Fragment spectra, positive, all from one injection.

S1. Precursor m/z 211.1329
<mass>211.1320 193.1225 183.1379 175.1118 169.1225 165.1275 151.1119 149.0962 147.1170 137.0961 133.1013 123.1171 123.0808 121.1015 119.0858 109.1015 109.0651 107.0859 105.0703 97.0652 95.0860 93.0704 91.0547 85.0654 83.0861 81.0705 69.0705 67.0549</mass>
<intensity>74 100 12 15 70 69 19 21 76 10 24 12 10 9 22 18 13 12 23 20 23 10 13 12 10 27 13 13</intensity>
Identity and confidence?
Unassigned. Retention 8.2 min.

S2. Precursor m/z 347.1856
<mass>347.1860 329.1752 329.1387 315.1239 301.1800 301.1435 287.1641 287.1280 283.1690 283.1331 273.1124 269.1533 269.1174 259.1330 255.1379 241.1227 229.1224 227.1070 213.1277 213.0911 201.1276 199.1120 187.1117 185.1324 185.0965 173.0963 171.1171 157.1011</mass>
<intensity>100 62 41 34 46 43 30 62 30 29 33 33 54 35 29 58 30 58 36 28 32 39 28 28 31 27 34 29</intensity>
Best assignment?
Ion formula C20H27O5+; adduct and structure open. Confidence 1.00. Retention 6.7 min.
Assigned peaks: 157.1011 C12H13+ | 171.1171 C13H15+ | 173.0963 C12H13O+ | 185.0965 C13H13O+ | 185.1324 C14H17+ | 187.1117 C13H15O+ | 199.1120 C14H15O+ | 201.1276 C14H17O+ | 213.0911 C14H13O2+ | 213.1277 C15H17O+ | 227.1070 C15H15O2+ | 229.1224 C15H17O2+ | 241.1227 C16H17O2+ | 255.1379 C17H19O2+ loss of C3H8O3 | 259.1330 C16H19O3+ loss of C4H8O2 | 269.1174 C17H17O3+ loss of C3H10O2 | 273.1124 C16H17O4+ loss of C4H10O | 283.1331 C18H19O3+ loss of C2H8O2 | 287.1280 C17H19O4+ loss of C3H8O | 287.1641 C18H23O3+ loss of C2H4O2 | 301.1435 C18H21O4+ loss of C2H6O | 301.1800 C19H25O3+ loss of CH2O2 | 329.1752 C20H25O4+ loss of H2O | 347.1860 precursor

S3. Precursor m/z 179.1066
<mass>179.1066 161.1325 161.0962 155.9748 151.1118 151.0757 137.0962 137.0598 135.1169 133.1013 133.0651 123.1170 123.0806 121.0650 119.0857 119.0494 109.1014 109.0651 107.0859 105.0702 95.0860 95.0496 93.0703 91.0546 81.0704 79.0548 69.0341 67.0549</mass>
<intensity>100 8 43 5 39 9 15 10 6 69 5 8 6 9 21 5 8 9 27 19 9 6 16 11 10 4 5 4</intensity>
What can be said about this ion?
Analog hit: Dihydrojasmonic Acid | CCCCCC1C(=O)CCC1CC(=O)O | [M+H-2H2O]+ | delta +1.9793 | +O -CH2. That gives C11H15O2+. The scaffold is a hypothesis. Retention 7.5 min.
Assigned peaks: 67.0549 C5H7+ | 69.0341 C4H5O+ | 79.0548 C6H7+ | 81.0704 C6H9+ loss of C5H6O2 | 91.0546 C7H7+ loss of C4H8O2 | 93.0703 C7H9+ loss of C4H6O2 | 95.0496 C6H7O+ loss of C5H8O | 95.0860 C7H11+ loss of C4H4O2 | 105.0702 C8H9+ loss of C3H6O2 | 107.0859 C8H11+ loss of C3H4O2 | 109.0651 C7H9O+ loss of C4H6O | 109.1014 C8H13+ loss of C3H2O2 | 119.0494 C8H7O+ loss of C3H8O | 119.0857 C9H11+ loss of C2H4O2 | 121.0650 C8H9O+ loss of C3H6O | 123.0806 C8H11O+ loss of C3H4O | 133.0651 C9H9O+ loss of C2H6O | 133.1013 C10H13+ loss of CH2O2 | 135.1169 C10H15+ loss of CO2 | 137.0598 C8H9O2+ loss of C3H6 | 137.0962 C9H13O+ loss of C2H2O | 151.0757 C9H11O2+ loss of C2H4 | 151.1118 C10H15O+ loss of CO | 161.0962 C11H13O+ loss of H2O | 179.1066 precursor

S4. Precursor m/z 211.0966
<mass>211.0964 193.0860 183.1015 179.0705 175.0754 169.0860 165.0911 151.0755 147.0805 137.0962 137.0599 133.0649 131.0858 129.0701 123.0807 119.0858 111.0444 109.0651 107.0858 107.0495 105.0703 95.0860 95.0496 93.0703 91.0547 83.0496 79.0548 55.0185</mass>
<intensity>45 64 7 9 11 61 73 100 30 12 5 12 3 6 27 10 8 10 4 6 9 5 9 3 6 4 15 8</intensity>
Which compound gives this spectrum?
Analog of Hydroxyphenyllactic acid (O=C(O)C(O)Cc1ccc(O)cc1); mass difference +28.0313, +C2H4. Ion C11H15O4+, neutral C11H14O4. The scaffold is a hypothesis. Retention 5.2 min.
Assigned peaks: 79.0548 C6H7+ | 91.0547 C7H7+ | 93.0703 C7H9+ | 95.0496 C6H7O+ | 95.0860 C7H11+ | 107.0495 C7H7O+ | 107.0858 C8H11+ | 109.0651 C7H9O+ | 119.0858 C9H11+ loss of C2H4O4 | 123.0807 C8H11O+ loss of C3H4O3 | 133.0649 C9H9O+ loss of C2H6O3 | 137.0599 C8H9O2+ loss of C3H6O2 | 137.0962 C9H13O+ loss of C2H2O3 | 147.0805 C10H11O+ loss of CH2O2 + H2O | 151.0755 C9H11O2+ loss of C2H4O2 | 165.0911 C10H13O2+ loss of CH2O2 | 175.0754 C11H11O2+ loss of 2 H2O | 193.0860 C11H13O3+ loss of H2O | 211.0964 precursor

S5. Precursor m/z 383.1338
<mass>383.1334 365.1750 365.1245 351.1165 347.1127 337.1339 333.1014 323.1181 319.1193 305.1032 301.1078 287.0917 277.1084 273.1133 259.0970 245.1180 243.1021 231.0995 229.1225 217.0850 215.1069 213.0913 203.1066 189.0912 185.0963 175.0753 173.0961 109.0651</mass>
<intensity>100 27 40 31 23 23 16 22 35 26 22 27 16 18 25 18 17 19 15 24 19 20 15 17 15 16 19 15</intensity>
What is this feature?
Ion formula C18H23O9+; adduct and structure open. Confidence 0.96. Retention 4.3 min.
Assigned peaks: 109.0651 C7H9O+ | 173.0961 C12H13O+ | 175.0753 C11H11O2+ | 185.0963 C13H13O+ | 189.0912 C12H13O2+ | 203.1066 C13H15O2+ | 213.0913 C14H13O2+ | 215.1069 C14H15O2+ | 229.1225 C15H17O2+ | 243.1021 C15H15O3+ | 245.1180 C15H17O3+ | 259.0970 C15H15O4+ | 273.1133 C16H17O4+ | 277.1084 C15H17O5+ | 287.0917 C16H15O5+ loss of C2H8O4 | 301.1078 C17H17O5+ loss of CH6O4 | 305.1032 C16H17O6+ loss of C2H6O3 | 319.1193 C17H19O6+ loss of CH2O2 + H2O | 347.1127 C18H19O7+ loss of 2 H2O | 365.1245 C18H21O8+ loss of H2O | 383.1334 precursor

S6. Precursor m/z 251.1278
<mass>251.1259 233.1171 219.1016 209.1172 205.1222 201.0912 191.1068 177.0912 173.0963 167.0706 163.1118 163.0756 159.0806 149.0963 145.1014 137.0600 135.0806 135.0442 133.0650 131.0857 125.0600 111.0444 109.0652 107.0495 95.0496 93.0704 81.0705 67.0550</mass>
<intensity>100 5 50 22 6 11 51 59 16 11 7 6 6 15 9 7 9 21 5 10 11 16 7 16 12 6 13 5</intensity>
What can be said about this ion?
No annotation. Retention 7.4 min.

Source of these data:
Source given for the study: environmental samples
Preparation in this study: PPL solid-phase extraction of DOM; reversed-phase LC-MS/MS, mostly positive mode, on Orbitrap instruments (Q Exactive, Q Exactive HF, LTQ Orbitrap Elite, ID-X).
Extract: PPL solid-phase extraction
Method: laboratory 7
Material: algae extract 5% in marine DOM
Dataset: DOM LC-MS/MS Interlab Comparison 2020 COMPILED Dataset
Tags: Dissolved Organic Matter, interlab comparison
